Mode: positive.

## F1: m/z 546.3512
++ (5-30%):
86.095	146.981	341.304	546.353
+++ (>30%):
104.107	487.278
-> LPC 18:0, C26H54NO7P, [M+Na]+ (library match). Class: lysophosphatidylcholine. RT 14.8 min.
Peak formulas, by exact mass: 86.095 = C5H12N+; 104.107 = C5H14NO+; 146.981 = C2H5NaO4P+; 341.304 = C21H41O3+; 487.278 = C23H45NaO7P+ (loss of C3H9N); 546.353 = C26H54NNaO7P+ (precursor)

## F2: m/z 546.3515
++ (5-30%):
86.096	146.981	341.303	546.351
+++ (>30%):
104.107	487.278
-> C26H54NO7P, seen as [M+Na]+: LPC 18:0. Class: lysophosphatidylcholine. RT 15.6 min.
Peak formulas, by exact mass: 86.096 = C5H12N+; 104.107 = C5H14NO+; 146.981 = C2H5NaO4P+; 341.303 = C21H41O3+; 487.278 = C23H45NaO7P+ (loss of C3H9N); 546.351 = C26H54NNaO7P+ (precursor)

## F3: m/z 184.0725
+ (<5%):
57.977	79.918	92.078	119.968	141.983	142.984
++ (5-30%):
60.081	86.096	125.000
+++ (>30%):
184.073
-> C5H15NO4P, seen as [M]+; assigned to Phosphocholine, C[N+](C)(C)CCOP(=O)([O-])O. RT 14.8 min.
Peak formulas, by exact mass: 60.081 = C3H10N+ protonated trimethylamine; 86.096 = C5H12N+ (loss of H3PO4); 125.000 = C2H6O4P+ (loss of C3H9N); 184.073 = C5H15NO4P+ (precursor)
Chance of each structure for C5H14NO4P [M]+: 94% Phosphocholine, C[N+](C)(C)CCOP(=O)([O-])O; 6% not listed

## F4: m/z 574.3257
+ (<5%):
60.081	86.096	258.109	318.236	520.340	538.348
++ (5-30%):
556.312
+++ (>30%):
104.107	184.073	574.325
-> Composition C26H54ClNO8P+; not identified further. Class: Glycerophospholipids. RT 14.1 min.
Peak formulas, by exact mass: 86.096 = C5H12N+; 104.107 = C5H14NO+; 538.348 = C26H53NO8P+ (loss of HCl); 574.325 = C26H54ClNO8P+ (precursor)
Chance of each structure for C26H54ClNO8P [M]+: 14% CCCCCCCCC(O)C(Cl)CCCCCCCC(=O)OC(CO)CO[P+]([O-])(O)OCC[N+](C)(C)C; 86% not listed

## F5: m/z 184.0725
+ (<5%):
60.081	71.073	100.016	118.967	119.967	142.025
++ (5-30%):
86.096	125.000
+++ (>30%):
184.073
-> C5H15NO4P, seen as [M]+; assigned to Phosphocholine, C[N+](C)(C)CCOP(=O)([O-])O. RT 14.7 min.
Peak formulas, by exact mass: 60.081 = C3H10N+ protonated trimethylamine; 86.096 = C5H12N+ (loss of H3PO4); 125.000 = C2H6O4P+ (loss of C3H9N); 184.073 = C5H15NO4P+ (precursor)
Chance of each structure for C5H14NO4P [M]+: 95% Phosphocholine, C[N+](C)(C)CCOP(=O)([O-])O; 5% not listed

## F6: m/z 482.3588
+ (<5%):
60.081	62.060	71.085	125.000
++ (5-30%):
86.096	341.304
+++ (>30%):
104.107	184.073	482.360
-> [M+H]+ of LPC O-16:0, C24H52NO6P; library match, given at the level the spectrum supports. The spectrum gives chain length, not branching or attachment site. (ether lysophosphatidylcholine). RT 15.2 min.
Peak formulas, by exact mass: 60.081 = C3H10N+; 71.085 = C5H11+; 86.096 = C5H12N+; 104.107 = C5H14NO+; 125.000 = C2H6O4P+; 184.073 = C5H15NO4P+; 482.360 = C24H53NO6P+ (precursor)

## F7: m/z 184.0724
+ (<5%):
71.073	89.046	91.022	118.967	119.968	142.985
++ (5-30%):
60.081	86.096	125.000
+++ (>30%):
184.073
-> C5H15NO4P, seen as [M]+; assigned to Phosphocholine, C[N+](C)(C)CCOP(=O)([O-])O. RT 15.3 min.
Peak formulas, by exact mass: 60.081 = C3H10N+ protonated trimethylamine; 86.096 = C5H12N+ (loss of H3PO4); 125.000 = C2H6O4P+ (loss of C3H9N); 184.073 = C5H15NO4P+ (precursor)
Chance of each structure for C5H14NO4P [M]+: 95% Phosphocholine, C[N+](C)(C)CCOP(=O)([O-])O; 5% not listed

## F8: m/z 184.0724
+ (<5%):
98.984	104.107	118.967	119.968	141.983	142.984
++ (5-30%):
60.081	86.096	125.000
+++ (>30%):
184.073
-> Composition C5H15NO4P+; not identified further. RT 14.1 min.
Peak formulas, by exact mass: 60.081 = C3H10N+; 86.096 = C5H12N+ (loss of H3PO4); 125.000 = C2H6O4P+ (loss of C3H9N); 184.073 = C5H15NO4P+ (precursor)

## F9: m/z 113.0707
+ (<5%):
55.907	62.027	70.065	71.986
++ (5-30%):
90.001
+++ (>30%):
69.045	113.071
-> Likely formula C5H8N2O ([M+H]+, ion C5H9N2O+). RT 14.5 min.
Peak formulas, by exact mass: 69.045 = C3H5N2+ (loss of C2H4O); 70.065 = C4H8N+ (loss of HNCO); 113.071 = C5H9N2O+ (precursor)
Chance of each structure for C5H8N2O [M+H]+: 42% OCCn1ccnc1; 58% not listed

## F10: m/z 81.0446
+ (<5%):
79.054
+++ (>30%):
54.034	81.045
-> Likely formula C4H4N2 ([M+H]+, ion C4H5N2+). RT 14.4 min.
Peak formulas, by exact mass: 54.034 = C3H4N+ (loss of HCN); 81.045 = C4H5N2+ (precursor)
Chance of each structure for C4H4N2 [M+H]+: 30% Pyrimidine, c1cncnc1; 29% Pyrazine, c1cnccn1; 11% Pyridazine, c1ccnnc1; 30% not listed

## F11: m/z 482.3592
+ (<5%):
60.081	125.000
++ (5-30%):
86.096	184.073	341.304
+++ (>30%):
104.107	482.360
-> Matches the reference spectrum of LPC O-16:0: C24H52NO6P, ion [M+H]+. Class: ether lysophosphatidylcholine. RT 14.4 min.
Peak formulas, by exact mass: 60.081 = C3H10N+; 86.096 = C5H12N+; 104.107 = C5H14NO+; 125.000 = C2H6O4P+; 184.073 = C5H15NO4P+; 482.360 = C24H53NO6P+ (precursor)

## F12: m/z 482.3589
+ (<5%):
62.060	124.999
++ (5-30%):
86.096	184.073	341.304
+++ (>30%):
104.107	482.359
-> [M+H]+ of LPC O-16:0, C24H52NO6P; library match, given at the level the spectrum supports. Branching and the place of the chain on the backbone are not determined. Class: ether lysophosphatidylcholine. RT 15.1 min.
Peak formulas, by exact mass: 86.096 = C5H12N+; 104.107 = C5H14NO+; 124.999 = C2H6O4P+; 184.073 = C5H15NO4P+; 482.359 = C24H53NO6P+ (precursor)

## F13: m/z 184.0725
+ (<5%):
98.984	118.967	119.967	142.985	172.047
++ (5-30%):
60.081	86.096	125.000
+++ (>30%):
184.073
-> C5H15NO4P, seen as [M]+; assigned to Phosphocholine, C[N+](C)(C)CCOP(=O)([O-])O. RT 15.2 min.
Peak formulas, by exact mass: 60.081 = C3H10N+ protonated trimethylamine; 86.096 = C5H12N+ (loss of H3PO4); 125.000 = C2H6O4P+ (loss of C3H9N); 184.073 = C5H15NO4P+ (precursor)
Chance of each structure for C5H14NO4P [M]+: 95% Phosphocholine, C[N+](C)(C)CCOP(=O)([O-])O; 5% not listed

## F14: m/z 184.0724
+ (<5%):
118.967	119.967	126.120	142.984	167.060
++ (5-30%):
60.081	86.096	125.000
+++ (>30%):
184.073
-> C5H15NO4P, seen as [M]+; assigned to Phosphocholine, C[N+](C)(C)CCOP(=O)([O-])O. RT 15.5 min.
Peak formulas, by exact mass: 60.081 = C3H10N+ protonated trimethylamine; 86.096 = C5H12N+ (loss of H3PO4); 125.000 = C2H6O4P+ (loss of C3H9N); 184.073 = C5H15NO4P+ (precursor)
Chance of each structure for C5H14NO4P [M]+: 94% Phosphocholine, C[N+](C)(C)CCOP(=O)([O-])O; 6% not listed

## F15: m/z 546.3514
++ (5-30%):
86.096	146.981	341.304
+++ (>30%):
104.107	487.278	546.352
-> C26H54NO7P, seen as [M+Na]+: LPC 18:0. Class: lysophosphatidylcholine. RT 15.2 min.
Peak formulas, by exact mass: 86.096 = C5H12N+; 104.107 = C5H14NO+; 146.981 = C2H5NaO4P+; 341.304 = C21H41O3+; 487.278 = C23H45NaO7P+ (loss of C3H9N); 546.352 = C26H54NNaO7P+ (precursor)

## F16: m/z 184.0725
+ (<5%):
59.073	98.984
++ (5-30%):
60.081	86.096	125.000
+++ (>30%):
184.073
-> C5H15NO4P, seen as [M]+; assigned to Phosphocholine, C[N+](C)(C)CCOP(=O)([O-])O. RT 14.4 min.
Peak formulas, by exact mass: 60.081 = C3H10N+ protonated trimethylamine; 86.096 = C5H12N+ (loss of H3PO4); 125.000 = C2H6O4P+ (loss of C3H9N); 184.073 = C5H15NO4P+ (precursor)
Chance of each structure for C5H14NO4P [M]+: 97% Phosphocholine, C[N+](C)(C)CCOP(=O)([O-])O; 3% not listed

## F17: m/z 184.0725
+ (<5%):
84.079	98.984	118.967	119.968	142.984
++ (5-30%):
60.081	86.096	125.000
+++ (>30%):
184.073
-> C5H15NO4P, seen as [M]+; assigned to Phosphocholine, C[N+](C)(C)CCOP(=O)([O-])O. RT 15.4 min.
Peak formulas, by exact mass: 60.081 = C3H10N+ protonated trimethylamine; 86.096 = C5H12N+ (loss of H3PO4); 98.984 = H4O4P+ (loss of C5H11N); 125.000 = C2H6O4P+ (loss of C3H9N); 184.073 = C5H15NO4P+ (precursor)
Chance of each structure for C5H14NO4P [M]+: 95% Phosphocholine, C[N+](C)(C)CCOP(=O)([O-])O; 5% not listed

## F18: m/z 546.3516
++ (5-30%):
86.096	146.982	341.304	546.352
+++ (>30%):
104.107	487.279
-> LPC 18:0, C26H54NO7P, [M+Na]+ (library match). Branching and the place of the chain on the backbone are not determined. Belongs to lysophosphatidylcholine. RT 15.1 min.
Peak formulas, by exact mass: 86.096 = C5H12N+; 104.107 = C5H14NO+; 146.982 = C2H5NaO4P+; 341.304 = C21H41O3+; 487.279 = C23H45NaO7P+ (loss of C3H9N); 546.352 = C26H54NNaO7P+ (precursor)

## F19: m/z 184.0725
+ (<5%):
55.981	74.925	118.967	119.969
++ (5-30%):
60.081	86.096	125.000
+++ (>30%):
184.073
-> C5H15NO4P, seen as [M]+; assigned to Phosphocholine, C[N+](C)(C)CCOP(=O)([O-])O. RT 15.1 min.
Peak formulas, by exact mass: 60.081 = C3H10N+ protonated trimethylamine; 86.096 = C5H12N+ (loss of H3PO4); 125.000 = C2H6O4P+ (loss of C3H9N); 184.073 = C5H15NO4P+ (precursor)
Chance of each structure for C5H14NO4P [M]+: 95% Phosphocholine, C[N+](C)(C)CCOP(=O)([O-])O; 5% not listed

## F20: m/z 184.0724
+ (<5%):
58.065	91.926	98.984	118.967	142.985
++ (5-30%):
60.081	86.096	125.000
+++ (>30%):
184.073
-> C5H15NO4P, seen as [M]+; assigned to Phosphocholine, C[N+](C)(C)CCOP(=O)([O-])O. RT 14.2 min.
Peak formulas, by exact mass: 60.081 = C3H10N+ protonated trimethylamine; 86.096 = C5H12N+ (loss of H3PO4); 125.000 = C2H6O4P+ (loss of C3H9N); 184.073 = C5H15NO4P+ (precursor)
Chance of each structure for C5H14NO4P [M]+: 96% Phosphocholine, C[N+](C)(C)CCOP(=O)([O-])O; 4% not listed

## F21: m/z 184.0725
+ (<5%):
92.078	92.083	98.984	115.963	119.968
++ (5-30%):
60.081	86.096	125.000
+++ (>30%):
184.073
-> C5H15NO4P, seen as [M]+; assigned to Phosphocholine, C[N+](C)(C)CCOP(=O)([O-])O. RT 14.6 min.
Peak formulas, by exact mass: 60.081 = C3H10N+ protonated trimethylamine; 86.096 = C5H12N+ (loss of H3PO4); 98.984 = H4O4P+ (loss of C5H11N); 125.000 = C2H6O4P+ (loss of C3H9N); 184.073 = C5H15NO4P+ (precursor)
Chance of each structure for C5H14NO4P [M]+: 95% Phosphocholine, C[N+](C)(C)CCOP(=O)([O-])O; 5% not listed

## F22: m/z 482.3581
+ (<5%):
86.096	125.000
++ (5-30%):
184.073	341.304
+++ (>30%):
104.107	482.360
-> C24H52NO6P, seen as [M+H]+: LPC O-16:0. Class: ether lysophosphatidylcholine. RT 14.3 min.
Peak formulas, by exact mass: 86.096 = C5H12N+; 104.107 = C5H14NO+; 125.000 = C2H6O4P+; 184.073 = C5H15NO4P+; 482.360 = C24H53NO6P+ (precursor)

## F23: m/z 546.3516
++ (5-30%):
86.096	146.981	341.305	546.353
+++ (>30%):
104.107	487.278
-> C26H54NO7P, seen as [M+Na]+: LPC 18:0. Branching and the place of the chain on the backbone are not determined. Belongs to lysophosphatidylcholine. RT 15.7 min.
Peak formulas, by exact mass: 86.096 = C5H12N+; 104.107 = C5H14NO+; 146.981 = C2H5NaO4P+; 341.305 = C21H41O3+; 487.278 = C23H45NaO7P+ (loss of C3H9N); 546.353 = C26H54NNaO7P+ (precursor)

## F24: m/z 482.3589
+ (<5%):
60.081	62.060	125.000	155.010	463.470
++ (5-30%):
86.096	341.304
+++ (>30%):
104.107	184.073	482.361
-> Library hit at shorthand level: LPC O-16:0 | C24H52NO6P | [M+H]+. Branching and the place of the chain on the backbone are not determined. Compound class: ether lysophosphatidylcholine. RT 15.3 min.
Peak formulas, by exact mass: 60.081 = C3H10N+; 86.096 = C5H12N+; 104.107 = C5H14NO+; 125.000 = C2H6O4P+; 184.073 = C5H15NO4P+; 482.361 = C24H53NO6P+ (precursor)

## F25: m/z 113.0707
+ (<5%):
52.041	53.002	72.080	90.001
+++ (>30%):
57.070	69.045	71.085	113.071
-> Composition C5H9N2O+; not identified further. RT 14.3 min.
Peak formulas, by exact mass: 57.070 = C4H9+ (loss of CN2O); 69.045 = C3H5N2+ (loss of C2H4O); 113.071 = C5H9N2O+ (precursor)
Chance of each structure for C5H8N2O [M+H]+: 13% OCCn1ccnc1; 87% not listed

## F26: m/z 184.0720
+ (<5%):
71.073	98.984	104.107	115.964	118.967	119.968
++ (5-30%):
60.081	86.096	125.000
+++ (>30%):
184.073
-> C5H15NO4P, seen as [M]+; assigned to Phosphocholine, C[N+](C)(C)CCOP(=O)([O-])O. RT 14.0 min.
Peak formulas, by exact mass: 60.081 = C3H10N+ protonated trimethylamine; 86.096 = C5H12N+ (loss of H3PO4); 125.000 = C2H6O4P+ (loss of C3H9N); 184.073 = C5H15NO4P+ (precursor)
Chance of each structure for C5H14NO4P [M]+: 97% Phosphocholine, C[N+](C)(C)CCOP(=O)([O-])O; 3% not listed

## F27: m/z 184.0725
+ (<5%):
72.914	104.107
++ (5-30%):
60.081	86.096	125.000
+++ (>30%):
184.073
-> C5H15NO4P, seen as [M]+; assigned to Phosphocholine, C[N+](C)(C)CCOP(=O)([O-])O. RT 14.3 min.
Peak formulas, by exact mass: 60.081 = C3H10N+ protonated trimethylamine; 86.096 = C5H12N+ (loss of H3PO4); 104.107 = C5H14NO+ choline; 125.000 = C2H6O4P+ (loss of C3H9N); 184.073 = C5H15NO4P+ (precursor)
Chance of each structure for C5H14NO4P [M]+: 96% Phosphocholine, C[N+](C)(C)CCOP(=O)([O-])O; 4% not listed

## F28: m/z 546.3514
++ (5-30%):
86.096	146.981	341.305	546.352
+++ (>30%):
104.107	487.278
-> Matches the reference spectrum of LPC 18:0: C26H54NO7P, ion [M+Na]+. Compound class: lysophosphatidylcholine. RT 15.0 min.
Peak formulas, by exact mass: 86.096 = C5H12N+; 104.107 = C5H14NO+; 146.981 = C2H5NaO4P+; 341.305 = C21H41O3+; 487.278 = C23H45NaO7P+ (loss of C3H9N); 546.352 = C26H54NNaO7P+ (precursor)

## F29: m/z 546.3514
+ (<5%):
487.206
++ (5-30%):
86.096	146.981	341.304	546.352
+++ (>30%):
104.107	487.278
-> LPC 18:0, C26H54NO7P, [M+Na]+ (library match). Branching and the place of the chain on the backbone are not determined. Class: lysophosphatidylcholine. RT 15.9 min.
Peak formulas, by exact mass: 86.096 = C5H12N+; 104.107 = C5H14NO+; 146.981 = C2H5NaO4P+; 341.304 = C21H41O3+; 487.278 = C23H45NaO7P+ (loss of C3H9N); 546.352 = C26H54NNaO7P+ (precursor)

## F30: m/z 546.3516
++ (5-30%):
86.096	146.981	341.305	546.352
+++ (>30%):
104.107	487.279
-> [M+Na]+ of LPC 18:0, C26H54NO7P; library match, given at the level the spectrum supports. Belongs to lysophosphatidylcholine. RT 15.3 min.
Peak formulas, by exact mass: 86.096 = C5H12N+; 104.107 = C5H14NO+; 146.981 = C2H5NaO4P+; 341.305 = C21H41O3+; 487.279 = C23H45NaO7P+ (loss of C3H9N); 546.352 = C26H54NNaO7P+ (precursor)

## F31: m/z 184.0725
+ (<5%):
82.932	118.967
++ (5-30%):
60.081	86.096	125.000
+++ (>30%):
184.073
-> C5H15NO4P, seen as [M]+; assigned to Phosphocholine, C[N+](C)(C)CCOP(=O)([O-])O. RT 14.5 min.
Peak formulas, by exact mass: 60.081 = C3H10N+ protonated trimethylamine; 86.096 = C5H12N+ (loss of H3PO4); 125.000 = C2H6O4P+ (loss of C3H9N); 184.073 = C5H15NO4P+ (precursor)
Chance of each structure for C5H14NO4P [M]+: 96% Phosphocholine, C[N+](C)(C)CCOP(=O)([O-])O; 4% not listed

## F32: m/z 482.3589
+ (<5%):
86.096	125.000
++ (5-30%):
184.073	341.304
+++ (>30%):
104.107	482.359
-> C24H52NO6P, seen as [M+H]+: LPC O-16:0. Branching and the place of the chain on the backbone are not determined. Class: ether lysophosphatidylcholine. RT 14.8 min.
Peak formulas, by exact mass: 86.096 = C5H12N+; 104.107 = C5H14NO+; 125.000 = C2H6O4P+; 184.073 = C5H15NO4P+; 482.359 = C24H53NO6P+ (precursor)

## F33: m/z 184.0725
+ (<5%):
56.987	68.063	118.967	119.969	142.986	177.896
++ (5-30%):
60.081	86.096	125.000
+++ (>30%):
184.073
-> C5H15NO4P, seen as [M]+; assigned to Phosphocholine, C[N+](C)(C)CCOP(=O)([O-])O. RT 15.0 min.
Peak formulas, by exact mass: 60.081 = C3H10N+ protonated trimethylamine; 86.096 = C5H12N+ (loss of H3PO4); 125.000 = C2H6O4P+ (loss of C3H9N); 184.073 = C5H15NO4P+ (precursor)
Chance of each structure for C5H14NO4P [M]+: 94% Phosphocholine, C[N+](C)(C)CCOP(=O)([O-])O; 6% not listed

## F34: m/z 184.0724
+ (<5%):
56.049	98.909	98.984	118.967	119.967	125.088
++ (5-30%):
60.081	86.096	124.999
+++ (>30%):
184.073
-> C5H15NO4P, seen as [M]+; assigned to Phosphocholine, C[N+](C)(C)CCOP(=O)([O-])O. RT 14.9 min.
Peak formulas, by exact mass: 60.081 = C3H10N+ protonated trimethylamine; 86.096 = C5H12N+ (loss of H3PO4); 98.984 = H4O4P+ (loss of C5H11N); 124.999 = C2H6O4P+ (loss of C3H9N); 184.073 = C5H15NO4P+ (precursor)
Chance of each structure for C5H14NO4P [M]+: 96% Phosphocholine, C[N+](C)(C)CCOP(=O)([O-])O; 4% not listed

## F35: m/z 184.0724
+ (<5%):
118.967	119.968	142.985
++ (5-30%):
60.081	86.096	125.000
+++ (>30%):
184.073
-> C5H15NO4P, seen as [M]+; assigned to Phosphocholine, C[N+](C)(C)CCOP(=O)([O-])O. RT 15.6 min.
Peak formulas, by exact mass: 60.081 = C3H10N+ protonated trimethylamine; 86.096 = C5H12N+ (loss of H3PO4); 125.000 = C2H6O4P+ (loss of C3H9N); 184.073 = C5H15NO4P+ (precursor)
Chance of each structure for C5H14NO4P [M]+: 95% Phosphocholine, C[N+](C)(C)CCOP(=O)([O-])O; 5% not listed

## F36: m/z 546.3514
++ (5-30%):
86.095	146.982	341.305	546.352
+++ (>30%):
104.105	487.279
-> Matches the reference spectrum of LPC 18:0: C26H54NO7P, ion [M+Na]+. Belongs to lysophosphatidylcholine. RT 15.5 min.
Peak formulas, by exact mass: 146.982 = C2H5NaO4P+; 341.305 = C21H41O3+; 487.279 = C23H45NaO7P+ (loss of C3H9N); 546.352 = C26H54NNaO7P+ (precursor)

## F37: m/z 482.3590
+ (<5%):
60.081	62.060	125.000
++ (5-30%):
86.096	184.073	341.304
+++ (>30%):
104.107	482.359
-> LPC O-16:0, C24H52NO6P, [M+H]+ (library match). Belongs to ether lysophosphatidylcholine. RT 15.0 min.
Peak formulas, by exact mass: 60.081 = C3H10N+; 86.096 = C5H12N+; 104.107 = C5H14NO+; 125.000 = C2H6O4P+; 184.073 = C5H15NO4P+; 482.359 = C24H53NO6P+ (precursor)

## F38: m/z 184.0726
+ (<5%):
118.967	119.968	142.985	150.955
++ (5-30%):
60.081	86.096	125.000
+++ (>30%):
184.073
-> C5H15NO4P, seen as [M]+; assigned to Phosphocholine, C[N+](C)(C)CCOP(=O)([O-])O. RT 15.8 min.
Peak formulas, by exact mass: 60.081 = C3H10N+ protonated trimethylamine; 86.096 = C5H12N+ (loss of H3PO4); 125.000 = C2H6O4P+ (loss of C3H9N); 184.073 = C5H15NO4P+ (precursor)
Chance of each structure for C5H14NO4P [M]+: 94% Phosphocholine, C[N+](C)(C)CCOP(=O)([O-])O; 6% not listed

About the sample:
Organism or sample type: Homo sapiens
Preparation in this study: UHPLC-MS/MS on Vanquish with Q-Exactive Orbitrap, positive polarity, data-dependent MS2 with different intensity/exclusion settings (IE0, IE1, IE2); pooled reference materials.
Material: plasma
Method: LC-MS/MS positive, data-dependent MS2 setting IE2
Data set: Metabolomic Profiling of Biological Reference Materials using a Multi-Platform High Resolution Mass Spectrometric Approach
Tags: Metabolomics, Biofluid
Accession: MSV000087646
